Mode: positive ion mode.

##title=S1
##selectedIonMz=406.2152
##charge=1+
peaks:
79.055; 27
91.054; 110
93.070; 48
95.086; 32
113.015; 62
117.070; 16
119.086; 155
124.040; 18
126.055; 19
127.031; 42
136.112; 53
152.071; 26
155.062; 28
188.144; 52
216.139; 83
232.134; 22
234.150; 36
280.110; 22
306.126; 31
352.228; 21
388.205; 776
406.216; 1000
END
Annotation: Ion C23H33ClNO3+, likely [M+H]+ of C23H32ClNO3; structure open. tR 337 s.
Structure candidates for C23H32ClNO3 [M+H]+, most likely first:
- halichlorine, CC1C=CC(O)C=C(Cl)CCOC(=O)C2=CCC3CCCC4(CCCC14)N3C2, p=0.19
- other, p=0.81
Annotated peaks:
- 406.216 C23H33ClNO3+ (precursor)
- 388.205 C23H31ClNO2+
- 234.150 C14H20NO2+
- 216.139 C14H18NO+
- 188.144 C13H18N+
- 136.112 C9H14N+
- 127.031 C7H8Cl+
- 119.086 C9H11+
- 113.015 C6H6Cl+
- 95.086 C7H11+
- 93.070 C7H9+
- 91.054 C7H7+

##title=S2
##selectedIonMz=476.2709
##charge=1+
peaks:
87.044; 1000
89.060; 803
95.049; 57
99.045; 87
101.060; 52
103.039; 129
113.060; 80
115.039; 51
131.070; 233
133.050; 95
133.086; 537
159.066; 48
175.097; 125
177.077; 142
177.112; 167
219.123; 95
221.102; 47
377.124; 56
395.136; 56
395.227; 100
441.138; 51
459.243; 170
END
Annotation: Ion C19H42NO12+, likely [M+NH4]+ of C19H38O12; structure open. tR 226 s.
Annotated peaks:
- 459.243 C19H39O12+
- 395.227 C18H35O9+
- 221.102 C9H17O6+
- 219.123 C10H19O5+
- 177.112 C8H17O4+
- 177.077 C7H13O5+
- 175.097 C8H15O4+
- 159.066 C7H11O4+
- 133.086 C6H13O3+
- 133.050 C5H9O4+
- 131.070 C6H11O3+
- 115.039 C5H7O3+
- 113.060 C6H9O2+
- 103.039 C4H7O3+
- 101.060 C5H9O2+
- 99.045 C5H7O2+
- 95.049 C6H7O+
- 89.060 C4H9O2+
- 87.044 C4H7O2+

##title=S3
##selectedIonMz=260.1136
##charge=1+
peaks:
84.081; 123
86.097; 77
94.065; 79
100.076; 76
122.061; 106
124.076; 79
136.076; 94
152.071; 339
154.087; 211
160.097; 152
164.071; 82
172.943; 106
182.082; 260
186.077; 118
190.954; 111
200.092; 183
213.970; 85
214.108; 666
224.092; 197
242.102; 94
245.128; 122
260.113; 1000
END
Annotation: Ion C11H18NO6+, likely [M+H]+ of C11H17NO6; structure open. Likely class: Carboxylic acids and derivatives. tR 68 s.
Annotated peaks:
- 260.113 C11H18NO6+ (precursor)
- 242.102 C11H16NO5+
- 224.092 C11H14NO4+
- 214.108 C10H16NO4+
- 200.092 C9H14NO4+
- 186.077 C8H12NO4+
- 182.082 C9H12NO3+
- 164.071 C9H10NO2+
- 160.097 C7H14NO3+
- 154.087 C8H12NO2+
- 152.071 C8H10NO2+
- 136.076 C8H10NO+
- 124.076 C7H10NO+
- 122.061 C7H8NO+
- 100.076 C5H10NO+
- 94.065 C6H8N+
- 86.097 C5H12N+
- 84.081 C5H10N+

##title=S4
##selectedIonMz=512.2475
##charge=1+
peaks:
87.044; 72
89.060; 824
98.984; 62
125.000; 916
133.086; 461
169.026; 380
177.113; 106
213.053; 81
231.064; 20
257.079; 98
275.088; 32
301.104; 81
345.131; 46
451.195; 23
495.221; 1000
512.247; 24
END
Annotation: Ion C18H43NO13P+, likely [M+NH4]+ of C18H39O13P; structure open. Likely class: Organic phosphoric acids and derivatives. tR 188 s.
Structure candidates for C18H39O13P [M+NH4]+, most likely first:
- O=P(O)(O)OCCOCCOCCOCCOCCOCCOCCOCCOCCO (in silico), p=0.22
- other, p=0.78
Annotated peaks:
- 512.247 C18H43NO13P+ (precursor)
- 495.221 C18H40O13P+
- 257.079 C8H18O7P+
- 213.053 C6H14O6P+
- 177.113 C8H17O4+
- 169.026 C4H10O5P+
- 133.086 C6H13O3+
- 125.000 C2H6O4P+
- 98.984 H4O4P+
- 89.060 C4H9O2+
- 87.044 C4H7O2+

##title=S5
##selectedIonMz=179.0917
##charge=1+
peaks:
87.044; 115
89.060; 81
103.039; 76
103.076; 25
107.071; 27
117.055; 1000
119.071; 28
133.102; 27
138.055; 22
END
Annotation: Ion C7H15O5+, likely [M+H]+ of C7H14O5; structure open. tR 127 s.
Structure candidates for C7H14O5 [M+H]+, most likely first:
- 2-(2-hydroxyethoxy)ethyl 2-methoxyacetate, COCC(=O)OCCOCCO, p=0.15
- other, p=0.85
Annotated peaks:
- 117.055 C5H9O3+
- 103.039 C4H7O3+
- 89.060 C4H9O2+
- 87.044 C4H7O2+

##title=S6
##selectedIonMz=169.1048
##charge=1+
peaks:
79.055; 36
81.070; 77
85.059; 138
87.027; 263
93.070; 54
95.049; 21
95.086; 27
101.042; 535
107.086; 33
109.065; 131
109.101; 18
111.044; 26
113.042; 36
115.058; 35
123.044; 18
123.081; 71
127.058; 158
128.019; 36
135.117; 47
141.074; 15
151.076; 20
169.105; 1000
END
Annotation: Ion formula C10H17S+; adduct and structure open. tR 90 s.
Annotated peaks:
- 169.105 C10H17S+ (precursor)
- 135.117 C10H15+
- 127.058 C7H11S+
- 115.058 C6H11S+
- 113.042 C6H9S+
- 107.086 C8H11+
- 101.042 C5H9S+
- 95.086 C7H11+
- 93.070 C7H9+
- 87.027 C4H7S+
- 81.070 C6H9+
- 79.055 C6H7+

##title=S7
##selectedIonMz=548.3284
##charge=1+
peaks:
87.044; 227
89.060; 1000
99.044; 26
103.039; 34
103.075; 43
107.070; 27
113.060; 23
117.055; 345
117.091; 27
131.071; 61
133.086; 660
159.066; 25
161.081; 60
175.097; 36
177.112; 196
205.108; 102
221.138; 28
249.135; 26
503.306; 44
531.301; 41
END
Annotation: Ion C23H50NO13+, likely [M+NH4]+ of C23H46O13; structure open. Likely class: Carboxylic acids and derivatives. tR 293 s.
Structure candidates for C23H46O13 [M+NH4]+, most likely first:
- O=C(O)CCOCCOCCOCCOCCOCCOCCOCCOCCOCCOCCO, p=0.20
- COC(=O)COCCOCCOCCOCCOCCOCCOCCOCCOCCOCCO, p=0.12
- O=COCCOCCOCCOCCOCCOCCOCCOCCOCCOCCOCCO (in silico), p=0.11
- other, p=0.57
Annotated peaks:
- 531.301 C23H47O13+
- 503.306 C22H47O12+
- 205.108 C9H17O5+
- 177.112 C8H17O4+
- 161.081 C7H13O4+
- 133.086 C6H13O3+
- 131.071 C6H11O3+
- 117.055 C5H9O3+
- 103.075 C5H11O2+
- 89.060 C4H9O2+
- 87.044 C4H7O2+

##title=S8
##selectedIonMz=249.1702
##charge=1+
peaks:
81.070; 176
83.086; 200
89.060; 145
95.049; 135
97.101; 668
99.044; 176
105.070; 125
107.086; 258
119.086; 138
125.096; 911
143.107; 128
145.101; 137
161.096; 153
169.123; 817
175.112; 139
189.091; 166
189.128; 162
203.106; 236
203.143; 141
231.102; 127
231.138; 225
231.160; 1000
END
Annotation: Ion C12H25O5+, likely [M+H]+ of C12H24O5; structure open. tR 330 s.
Structure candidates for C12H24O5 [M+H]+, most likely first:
- O=C(CCCCCCCO)OCCOCCO (in silico), p=0.16
- other, p=0.84
Annotated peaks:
- 231.160 C12H23O4+
- 169.123 C10H17O2+
- 161.096 C11H13O+
- 145.101 C11H13+
- 143.107 C8H15O2+
- 125.096 C8H13O+
- 119.086 C9H11+
- 107.086 C8H11+
- 105.070 C8H9+
- 99.044 C5H7O2+
- 97.101 C7H13+
- 95.049 C6H7O+
- 89.060 C4H9O2+
- 83.086 C6H11+
- 81.070 C6H9+

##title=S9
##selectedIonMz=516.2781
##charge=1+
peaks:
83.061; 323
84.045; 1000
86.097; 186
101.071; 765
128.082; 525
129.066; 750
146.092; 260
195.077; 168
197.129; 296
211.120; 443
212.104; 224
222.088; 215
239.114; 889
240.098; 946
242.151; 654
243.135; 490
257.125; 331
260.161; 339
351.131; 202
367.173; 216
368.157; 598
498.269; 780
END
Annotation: Ion C21H38N7O8+, likely [M+H]+ of C21H37N7O8; structure open. Likely class: Polypeptides. tR 146 s.
Structure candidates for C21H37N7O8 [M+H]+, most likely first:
- CC(C)CC(NC(=O)C(CCC(N)=O)NC(=O)C(CCC(N)=O)NC(=O)C(N)CCC(N)=O)C(=O)O (in silico), p=0.07
- CCC(C)C(NC(=O)C(CCC(N)=O)NC(=O)C(CCC(N)=O)NC(=O)C(N)CCC(N)=O)C(=O)O (in silico), p=0.05
- other, p=0.88
Annotated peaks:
- 498.269 C21H36N7O7+
- 368.157 C15H22N5O6+
- 367.173 C15H23N6O5+
- 260.161 C11H22N3O4+
- 257.125 C10H17N4O4+
- 243.135 C11H19N2O4+
- 242.151 C11H20N3O3+
- 240.098 C10H14N3O4+
- 239.114 C10H15N4O3+
- 222.088 C10H12N3O3+
- 212.104 C9H14N3O3+
- 211.120 C9H15N4O2+
- 197.129 C10H17N2O2+
- 195.077 C9H11N2O3+
- 146.092 C5H12N3O2+
- 129.066 C5H9N2O2+
- 128.082 C5H10N3O+
- 101.071 C4H9N2O+
- 86.097 C5H12N+
- 84.045 C4H6NO+
- 83.061 C4H7N2+

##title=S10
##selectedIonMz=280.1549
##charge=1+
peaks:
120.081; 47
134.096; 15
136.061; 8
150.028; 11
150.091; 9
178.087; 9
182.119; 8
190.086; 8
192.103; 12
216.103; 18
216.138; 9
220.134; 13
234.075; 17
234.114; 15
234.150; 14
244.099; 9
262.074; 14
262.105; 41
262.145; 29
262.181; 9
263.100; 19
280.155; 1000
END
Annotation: Ion formula C15H22NO4+; adduct and structure open. tR 110 s.
Annotated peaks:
- 280.155 C15H22NO4+ (precursor)
- 234.150 C14H20NO2+
- 234.114 C13H16NO3+
- 220.134 C13H18NO2+
- 216.138 C14H18NO+
- 216.103 C13H14NO2+
- 192.103 C11H14NO2+
- 190.086 C11H12NO2+
- 182.119 C10H16NO2+
- 178.087 C10H12NO2+
- 150.091 C9H12NO+
- 136.061 C4H10NO4+
- 134.096 C9H12N+
- 120.081 C8H10N+

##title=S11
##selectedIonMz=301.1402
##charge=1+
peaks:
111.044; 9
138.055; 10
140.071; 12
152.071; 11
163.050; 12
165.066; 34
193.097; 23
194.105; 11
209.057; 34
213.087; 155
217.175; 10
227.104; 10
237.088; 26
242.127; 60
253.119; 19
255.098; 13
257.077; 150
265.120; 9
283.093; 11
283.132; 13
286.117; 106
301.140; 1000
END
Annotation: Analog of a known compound (CCC=NC1=C(OC)C(=NCC(=O)O)CC(O)(CO)C1); mass difference +15.9949, +O. Likely C13H20N2O6, observed as [M+H]+. Treat the relationship as a lead only. tR 57 s.
Annotated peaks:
- 301.140 C13H21N2O6+ (precursor)
- 286.117 C12H18N2O6+•
- 257.077 C10H13N2O6+
- 255.098 C11H15N2O5+
- 242.127 C11H18N2O4+•
- 227.104 C10H15N2O4+
- 213.087 C9H13N2O4+
- 193.097 C10H13N2O2+
- 138.055 C7H8NO2+

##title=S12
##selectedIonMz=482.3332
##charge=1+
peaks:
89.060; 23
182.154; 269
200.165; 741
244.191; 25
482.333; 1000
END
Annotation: Ion formula C23H48NO9+; adduct and structure open. tR 293 s.
Annotated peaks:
- 482.333 C23H48NO9+ (precursor)
- 200.165 C11H22NO2+
- 182.154 C11H20NO+

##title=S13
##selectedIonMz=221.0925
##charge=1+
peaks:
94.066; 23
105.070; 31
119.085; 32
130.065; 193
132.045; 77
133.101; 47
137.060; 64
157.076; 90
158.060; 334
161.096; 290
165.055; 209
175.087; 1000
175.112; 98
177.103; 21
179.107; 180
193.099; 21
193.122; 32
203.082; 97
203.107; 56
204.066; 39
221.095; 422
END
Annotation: Ion C11H13N2O3+, likely [M+H]+ of C11H12N2O3; structure open. tR 101 s.
Structure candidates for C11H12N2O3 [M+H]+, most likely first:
- Oxindolylalanine, NC(CC1C(=O)Nc2ccccc21)C(=O)O, p=0.33
- other, p=0.67
Annotated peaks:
- 203.082 C11H11N2O2+
- 175.087 C10H11N2O+
- 165.055 C9H9O3+
- 158.060 C10H8NO+
- 157.076 C10H9N2+
- 137.060 C8H9O2+
- 133.101 C10H13+
- 132.045 C8H6NO+
- 130.065 C9H8N+

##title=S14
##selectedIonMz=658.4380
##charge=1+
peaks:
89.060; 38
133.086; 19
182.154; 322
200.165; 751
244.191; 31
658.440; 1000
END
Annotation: The ion is best explained as C31H64NO13+. tR 321 s.
Annotated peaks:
- 658.440 C31H64NO13+ (precursor)
- 244.191 C13H26NO3+
- 200.165 C11H22NO2+
- 182.154 C11H20NO+
- 89.060 C4H9O2+

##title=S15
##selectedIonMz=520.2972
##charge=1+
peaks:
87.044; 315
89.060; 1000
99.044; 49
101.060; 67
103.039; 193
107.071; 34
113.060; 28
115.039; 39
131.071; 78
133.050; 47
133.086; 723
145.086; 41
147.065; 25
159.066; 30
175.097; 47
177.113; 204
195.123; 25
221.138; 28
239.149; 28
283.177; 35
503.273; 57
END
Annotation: Ion C21H46NO13+, likely [M+NH4]+ of C21H42O13; structure open. tR 234 s.
Annotated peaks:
- 177.113 C8H17O4+
- 175.097 C8H15O4+
- 145.086 C7H13O3+
- 133.086 C6H13O3+
- 133.050 C5H9O4+
- 131.071 C6H11O3+
- 103.039 C4H7O3+
- 101.060 C5H9O2+
- 99.044 C5H7O2+
- 89.060 C4H9O2+
- 87.044 C4H7O2+

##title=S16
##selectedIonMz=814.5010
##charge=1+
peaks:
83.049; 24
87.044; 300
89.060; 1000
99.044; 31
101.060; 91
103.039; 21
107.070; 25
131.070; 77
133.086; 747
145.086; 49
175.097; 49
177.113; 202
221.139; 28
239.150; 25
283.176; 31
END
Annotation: Ion C35H76NO19+, likely [M+NH4]+ of C35H72O19; structure open. tR 294 s.
Structure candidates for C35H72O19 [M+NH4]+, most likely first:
- OCCOCCOCCOCCOCCOCCOCCOCCOCCOCCOCCOCCOCCOCCOCCOCCOCC(O)CO (in silico), p=0.08
- OCCOCCOCCOCCOCC(COCCOCCOCCO)(COCCOCCOCCOCCO)COCCOCCOCCOCCO, p=0.05
- other, p=0.87
Annotated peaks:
- 177.113 C8H17O4+
- 175.097 C8H15O4+
- 145.086 C7H13O3+
- 133.086 C6H13O3+
- 131.070 C6H11O3+
- 101.060 C5H9O2+
- 89.060 C4H9O2+
- 87.044 C4H7O2+

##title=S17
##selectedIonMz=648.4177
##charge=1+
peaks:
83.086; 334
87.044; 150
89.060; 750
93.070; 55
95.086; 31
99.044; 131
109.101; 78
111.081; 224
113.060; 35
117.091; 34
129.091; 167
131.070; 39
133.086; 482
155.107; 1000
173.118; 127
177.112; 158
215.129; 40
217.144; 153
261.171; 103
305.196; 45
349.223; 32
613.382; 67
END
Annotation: Ion C29H62NO14+, likely [M+NH4]+ of C29H58O14; structure open. tR 368 s.
Annotated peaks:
- 613.382 C29H57O13+
- 305.196 C15H29O6+
- 261.171 C13H25O5+
- 217.144 C11H21O4+
- 177.112 C8H17O4+
- 173.118 C9H17O3+
- 155.107 C9H15O2+
- 133.086 C6H13O3+
- 129.091 C7H13O2+
- 111.081 C7H11O+
- 109.101 C8H13+
- 99.044 C5H7O2+
- 93.070 C7H9+
- 89.060 C4H9O2+
- 87.044 C4H7O2+
- 83.086 C6H11+

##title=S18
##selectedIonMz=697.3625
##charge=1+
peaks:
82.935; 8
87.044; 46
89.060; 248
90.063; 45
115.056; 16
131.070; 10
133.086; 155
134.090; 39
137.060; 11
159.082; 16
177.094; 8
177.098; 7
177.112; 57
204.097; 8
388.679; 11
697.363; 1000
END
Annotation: Ion C30H58NaO16+, likely [M+Na]+ of C30H58O16; structure open. Another ion of the same compound would help confirm this. tR 282 s.
Annotated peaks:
- 697.363 C30H58NaO16+ (precursor)
- 177.112 C8H17O4+
- 137.060 C8H9O2+
- 133.086 C6H13O3+
- 131.070 C6H11O3+
- 89.060 C4H9O2+
- 87.044 C4H7O2+

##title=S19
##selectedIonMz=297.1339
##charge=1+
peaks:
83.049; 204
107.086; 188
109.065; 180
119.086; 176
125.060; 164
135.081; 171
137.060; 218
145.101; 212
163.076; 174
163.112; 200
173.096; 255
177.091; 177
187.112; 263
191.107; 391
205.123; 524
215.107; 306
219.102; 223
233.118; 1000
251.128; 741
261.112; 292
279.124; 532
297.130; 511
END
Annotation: Level 3: related to the [M+H-H2O]+ ion of artemisinin, CC1CCC2C(C)C(=O)OC3OC4(C)CCC1C32OO4, with +O2 (+31.9898 Da). Ion formula C15H21O6+. The formula is firmer than the structure. tR 281 s.
Annotated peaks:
- 297.130 C15H21O6+ (precursor)
- 279.124 C15H19O5+
- 261.112 C15H17O4+
- 251.128 C14H19O4+
- 233.118 C14H17O3+
- 219.102 C13H15O3+
- 215.107 C14H15O2+
- 205.123 C13H17O2+
- 191.107 C12H15O2+
- 187.112 C13H15O+
- 177.091 C11H13O2+
- 173.096 C12H13O+
- 163.112 C11H15O+
- 163.076 C10H11O2+
- 145.101 C11H13+
- 137.060 C8H9O2+
- 135.081 C9H11O+
- 125.060 C7H9O2+
- 119.086 C9H11+
- 109.065 C7H9O+
- 107.086 C8H11+

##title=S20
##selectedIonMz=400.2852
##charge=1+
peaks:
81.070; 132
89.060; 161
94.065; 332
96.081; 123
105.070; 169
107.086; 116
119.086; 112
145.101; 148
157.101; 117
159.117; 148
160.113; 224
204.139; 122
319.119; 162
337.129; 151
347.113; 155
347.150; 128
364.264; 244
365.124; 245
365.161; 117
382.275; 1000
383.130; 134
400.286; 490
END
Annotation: Ion C25H38NO3+, likely [M+H]+ of C25H37NO3; structure open. tR 255 s.
Annotated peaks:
- 400.286 C25H38NO3+ (precursor)
- 382.275 C25H36NO2+
- 364.264 C25H34NO+
- 204.139 C13H18NO+
- 160.113 C11H14N+
- 159.117 C12H15+
- 157.101 C12H13+
- 145.101 C11H13+
- 119.086 C9H11+
- 107.086 C8H11+
- 105.070 C8H9+
- 96.081 C6H10N+
- 94.065 C6H8N+
- 81.070 C6H9+

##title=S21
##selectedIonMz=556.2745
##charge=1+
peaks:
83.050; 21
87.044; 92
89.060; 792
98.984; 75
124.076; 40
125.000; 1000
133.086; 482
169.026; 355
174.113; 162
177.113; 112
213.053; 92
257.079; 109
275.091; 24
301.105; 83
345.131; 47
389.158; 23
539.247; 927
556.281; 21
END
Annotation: Ion C20H47NO14P+, likely [M+NH4]+ of C20H43O14P; structure open. tR 205 s.
Structure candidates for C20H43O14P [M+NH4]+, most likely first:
- O=P(O)(O)OCCOCCOCCOCCOCCOCCOCCOCCOCCOCCO (in silico), p=0.14
- O=P(O)(OCCOCCOCCOCCOCCO)OCCOCCOCCOCCOCCO (in silico), p=0.05
- other, p=0.81
Annotated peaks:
- 539.247 C20H44O14P+
- 301.105 C10H22O8P+
- 257.079 C8H18O7P+
- 213.053 C6H14O6P+
- 177.113 C8H17O4+
- 174.113 C8H16NO3+
- 169.026 C4H10O5P+
- 133.086 C6H13O3+
- 125.000 C2H6O4P+
- 98.984 H4O4P+
- 89.060 C4H9O2+
- 87.044 C4H7O2+

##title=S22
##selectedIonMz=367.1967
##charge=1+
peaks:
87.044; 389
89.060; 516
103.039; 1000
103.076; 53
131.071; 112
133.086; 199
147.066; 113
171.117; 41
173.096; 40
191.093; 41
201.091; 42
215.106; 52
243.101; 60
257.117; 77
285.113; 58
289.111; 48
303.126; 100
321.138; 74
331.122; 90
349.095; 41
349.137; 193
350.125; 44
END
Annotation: Ion formula C16H31O9+; adduct and structure open. tR 214 s.
Annotated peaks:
- 201.091 C13H13O2+
- 191.093 C8H15O5+
- 173.096 C12H13O+
- 171.117 C13H15+
- 147.066 C6H11O4+
- 133.086 C6H13O3+
- 131.071 C6H11O3+
- 103.076 C5H11O2+
- 103.039 C4H7O3+
- 89.060 C4H9O2+
- 87.044 C4H7O2+

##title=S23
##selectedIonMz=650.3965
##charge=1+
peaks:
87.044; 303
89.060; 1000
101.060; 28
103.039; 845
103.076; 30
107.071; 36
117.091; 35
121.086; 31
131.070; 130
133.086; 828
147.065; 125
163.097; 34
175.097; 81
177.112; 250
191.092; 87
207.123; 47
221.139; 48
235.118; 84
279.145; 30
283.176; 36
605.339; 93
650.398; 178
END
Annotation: Ion C28H60NO15+, likely [M+NH4]+ of C28H56O15; structure open. Likely class: Carboxylic acids and derivatives. tR 279 s.
Structure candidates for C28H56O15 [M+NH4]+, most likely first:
- CCOC(=O)COCCOCCOCCOCCOCCOCCOCCOCCOCCOCCOCCOCCO (in silico), p=0.06
- COC(=O)CCOCCOCCOCCOCCOCCOCCOCCOCCOCCOCCOCCOCCO, p=0.04
- other, p=0.90
Annotated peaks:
- 650.398 C28H60NO15+ (precursor)
- 605.339 C26H53O15+
- 235.118 C10H19O6+
- 221.139 C10H21O5+
- 207.123 C9H19O5+
- 191.092 C8H15O5+
- 177.112 C8H17O4+
- 175.097 C8H15O4+
- 147.065 C6H11O4+
- 133.086 C6H13O3+
- 131.070 C6H11O3+
- 103.039 C4H7O3+
- 89.060 C4H9O2+
- 87.044 C4H7O2+

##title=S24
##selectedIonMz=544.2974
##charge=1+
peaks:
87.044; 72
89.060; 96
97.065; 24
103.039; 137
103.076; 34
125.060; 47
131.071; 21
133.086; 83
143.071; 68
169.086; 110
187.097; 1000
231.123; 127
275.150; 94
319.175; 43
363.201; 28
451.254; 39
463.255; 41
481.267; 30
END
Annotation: Ion C23H46NO13+, likely [M+NH4]+ of C23H42O13; structure open. Likely class: Carboxylic acids and derivatives. tR 341 s.
Annotated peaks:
- 463.255 C22H39O10+
- 319.175 C15H27O7+
- 275.150 C13H23O6+
- 231.123 C11H19O5+
- 187.097 C9H15O4+
- 169.086 C9H13O3+
- 143.071 C7H11O3+
- 133.086 C6H13O3+
- 125.060 C7H9O2+
- 103.039 C4H7O3+
- 89.060 C4H9O2+
- 87.044 C4H7O2+

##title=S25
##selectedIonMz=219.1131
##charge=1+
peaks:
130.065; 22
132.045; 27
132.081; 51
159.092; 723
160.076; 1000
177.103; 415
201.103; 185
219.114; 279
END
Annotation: Ion C12H15N2O2+, likely [M+H]+ of C12H14N2O2; structure open. Likely class: Indoles and derivatives. tR 237 s.
Structure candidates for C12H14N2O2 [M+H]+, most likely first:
- N-Acetylserotonin, CC(=O)NCCc1c[nH]c2ccc(O)cc12, p=0.11
- 3a-acetoxyl-1,2,3,3a,8,8a-hexahydropyrrolo-[2,3-b]indol, CC(=O)OC12CCNC1Nc1ccccc12, p=0.03
- other, p=0.86
Annotated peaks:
- 219.114 C12H15N2O2+ (precursor)
- 201.103 C12H13N2O+
- 177.103 C10H13N2O+
- 160.076 C10H10NO+
- 159.092 C10H11N2+
- 132.081 C9H10N+

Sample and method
Source given for the study: environmental samples
Mass spectrometer: Q Exactive
Preparation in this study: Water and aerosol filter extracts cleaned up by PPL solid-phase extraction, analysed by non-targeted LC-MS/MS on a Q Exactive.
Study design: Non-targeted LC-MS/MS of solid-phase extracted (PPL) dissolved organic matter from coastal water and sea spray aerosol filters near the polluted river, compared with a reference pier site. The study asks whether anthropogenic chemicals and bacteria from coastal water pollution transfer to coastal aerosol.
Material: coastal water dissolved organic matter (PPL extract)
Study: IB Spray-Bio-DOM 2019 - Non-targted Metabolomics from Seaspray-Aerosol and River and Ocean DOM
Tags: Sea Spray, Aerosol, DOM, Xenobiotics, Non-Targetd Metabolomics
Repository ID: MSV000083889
